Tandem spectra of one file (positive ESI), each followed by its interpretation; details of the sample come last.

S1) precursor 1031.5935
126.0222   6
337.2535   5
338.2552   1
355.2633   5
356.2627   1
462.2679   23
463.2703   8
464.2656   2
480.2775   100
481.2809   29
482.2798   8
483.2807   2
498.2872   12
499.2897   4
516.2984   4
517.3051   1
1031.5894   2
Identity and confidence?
Composition C52H91N2O14S2+; not identified further. Class: Steroids and steroid derivatives. (p = 1.00). tR 4.0 min.
Peak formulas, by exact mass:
1031.5894 = C52H91N2O14S2+ precursor
462.2679 = C26H40NO4S+
355.2633 = C24H35O2+
126.0222 = C2H8NO3S+
Ranked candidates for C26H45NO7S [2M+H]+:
taurohyocholic acid, CC(CCC(=O)NCCS(=O)(=O)O)C1CCC2C3C(O)C(O)C4CC(O)CCC4(C)C3CCC12C (0.30)
none of these (0.70)

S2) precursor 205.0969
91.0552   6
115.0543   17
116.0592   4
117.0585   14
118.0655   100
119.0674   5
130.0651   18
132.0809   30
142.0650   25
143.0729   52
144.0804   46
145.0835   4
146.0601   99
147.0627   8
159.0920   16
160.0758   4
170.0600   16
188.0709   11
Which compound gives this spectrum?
Neutral formula C11H12N2O2 ([M+H]+); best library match Tryptophan, SMILES NC(Cc1c[nH]c2ccccc12)C(=O)O. Compound class: Organoheterocyclic compounds > Indoles and derivatives. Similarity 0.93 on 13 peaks. tR 0.9 min.
Peak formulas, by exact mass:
188.0709 = C11H10NO2+
170.0600 = C11H8NO+
159.0920 = C10H11N2+ tryptophan immonium
146.0601 = C9H8NO+
144.0804 = C10H10N+
143.0729 = C10H9N+•
142.0650 = C10H8N+
132.0809 = C9H10N+ from *Cc1c[nH]c2ccccc12
130.0651 = C9H8N+ indolylmethyl (quinolinium)
118.0655 = C8H8N+ from *c1c[nH]c2ccccc12
115.0543 = C9H7+
91.0552 = C7H7+

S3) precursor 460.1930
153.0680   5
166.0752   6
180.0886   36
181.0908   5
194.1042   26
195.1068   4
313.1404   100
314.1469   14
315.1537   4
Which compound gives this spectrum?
C20H25N7O6, seen as [M+H]+; assigned to 5-methyltetrahydrofolic acid, CN1c2c(nc(N)[nH]c2=O)NCC1CNc1ccc(C(=O)NC(CCC(=O)O)C(=O)O)cc1. Class: Pteridines and derivatives. (p = 0.96). tR 0.8 min.
Peak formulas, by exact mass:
314.1469 = C12H20N5O5+
194.1042 = C8H12N5O+ from *CC1CNc2nc(N)[nH]c(=O)c2N1C
180.0886 = C7H10N5O+ from *C1CNc2nc(N)[nH]c(=O)c2N1C
Ranked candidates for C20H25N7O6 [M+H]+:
5-methyltetrahydrofolic acid, CN1c2c(nc(N)[nH]c2=O)NCC1CNc1ccc(C(=O)NC(CCC(=O)O)C(=O)O)cc1 (0.96)
none of these (0.04)

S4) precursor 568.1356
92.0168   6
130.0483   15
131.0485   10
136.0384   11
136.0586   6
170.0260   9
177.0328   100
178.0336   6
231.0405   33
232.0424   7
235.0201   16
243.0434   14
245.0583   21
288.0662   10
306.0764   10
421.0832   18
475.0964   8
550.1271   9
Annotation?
C29H20F2N7O2S+ fits the precursor and fragments; [M+H]+ of C29H19F2N7O2S. Structure not assigned. tR 0.6 min.
Peak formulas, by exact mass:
550.1271 = C29H18F2N7OS+
475.0964 = C26H15N6O2S+
245.0583 = C10H6FN6O+
231.0405 = C9H9F2N2OS+
92.0168 = C2H6NOS+

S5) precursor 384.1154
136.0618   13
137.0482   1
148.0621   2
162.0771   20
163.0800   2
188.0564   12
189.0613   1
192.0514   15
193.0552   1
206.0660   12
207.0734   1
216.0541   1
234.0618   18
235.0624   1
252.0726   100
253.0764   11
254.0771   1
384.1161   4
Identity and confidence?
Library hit: S-N6-succinyladenosine; C14H17N5O8; [M+H]+; O=C(O)CC(Nc1ncnc2c1ncn2C1OC(CO)C(O)C1O)C(=O)O. Compound class: Nucleosides, nucleotides, and analogues > Purine nucleosides. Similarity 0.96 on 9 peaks. tR 0.7 min.
Peak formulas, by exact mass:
384.1161 = C14H18N5O8+ precursor
252.0726 = C9H10N5O4+ from *n1cnc2c(NC(CC(=O)O)C(=O)O)ncnc21
206.0660 = C7H12NO6+
148.0621 = C6H6N5+
136.0618 = C5H6N5+ protonated adenine

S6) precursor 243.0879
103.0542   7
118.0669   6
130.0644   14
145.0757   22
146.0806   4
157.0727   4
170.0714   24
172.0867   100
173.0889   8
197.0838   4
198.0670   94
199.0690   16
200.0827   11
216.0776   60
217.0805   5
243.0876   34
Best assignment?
C12H10N4O2, seen as [M+H]+. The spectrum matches lumichrome, Cc1cc2nc3[nH]c(=O)[nH]c(=O)c3nc2cc1C (MSI level 2). Class: Organoheterocyclic compounds > Pteridines and derivatives. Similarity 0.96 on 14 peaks. tR 3.5 min.
Peak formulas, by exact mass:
243.0876 = C12H11N4O2+ precursor
216.0776 = C11H10N3O2+
200.0827 = C11H10N3O+
198.0670 = C11H8N3O+
172.0867 = C10H10N3+
170.0714 = C10H8N3+
145.0757 = C9H9N2+
130.0644 = C9H8N+
103.0542 = C8H7+

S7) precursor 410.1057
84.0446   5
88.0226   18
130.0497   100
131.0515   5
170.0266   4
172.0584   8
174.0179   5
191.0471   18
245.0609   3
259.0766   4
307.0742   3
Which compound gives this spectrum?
Likely formula C14H23N3O7S2 ([M+H]+, ion C14H24N3O7S2+). Class: Carboxylic acids and derivatives. (p = 0.96). tR 2.2 min.
Peak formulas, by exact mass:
130.0497 = C5H8NO3+
88.0226 = C3H6NS+
84.0446 = C4H6NO+
Ranked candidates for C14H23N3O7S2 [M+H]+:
CSCSCC(NC(=O)CCC(NC(C)=O)C(=O)O)C(=O)NCC(=O)O (in silico) (0.21)
CSCSCC(NC(=O)C(CCC(=O)O)NC(C)=O)C(=O)NCC(=O)O (0.08)
none of these (0.71)

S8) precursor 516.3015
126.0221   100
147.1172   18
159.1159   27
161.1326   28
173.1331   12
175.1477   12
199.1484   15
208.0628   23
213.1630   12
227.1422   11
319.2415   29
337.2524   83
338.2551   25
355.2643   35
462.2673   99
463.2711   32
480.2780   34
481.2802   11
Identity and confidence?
Likely formula C26H45NO7S ([M+H]+, ion C26H46NO7S+). Class: Steroids and steroid derivatives. (p = 0.99). tR 4.0 min.
Peak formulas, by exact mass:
480.2780 = C26H42NO5S+
462.2673 = C26H40NO4S+
355.2643 = C24H35O2+
337.2524 = C24H33O+
319.2415 = C24H31+
213.1630 = C16H21+
199.1484 = C15H19+
175.1477 = C13H19+
173.1331 = C13H17+
161.1326 = C12H17+
147.1172 = C11H15+
126.0221 = C2H8NO3S+
Ranked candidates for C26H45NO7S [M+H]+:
taurohyocholic acid, CC(CCC(=O)NCCS(=O)(=O)O)C1CCC2C3C(O)C(O)C4CC(O)CCC4(C)C3CCC12C (0.30)
CC(CCC(=O)NCCS(=O)(=O)O)C1CCC2C3(O)CCC4CC(O)CCC4(C)C3CC(O)C12C (0.05)
CC(CCC(=O)NCCS(=O)(=O)O)C1CCC2C3CC(O)C4CC(O)CCC4(C)C3CC(O)C12C (0.03)
none of these (0.62)

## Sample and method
Organism or sample type: Mus musculus
Acquired on: impact
Sample: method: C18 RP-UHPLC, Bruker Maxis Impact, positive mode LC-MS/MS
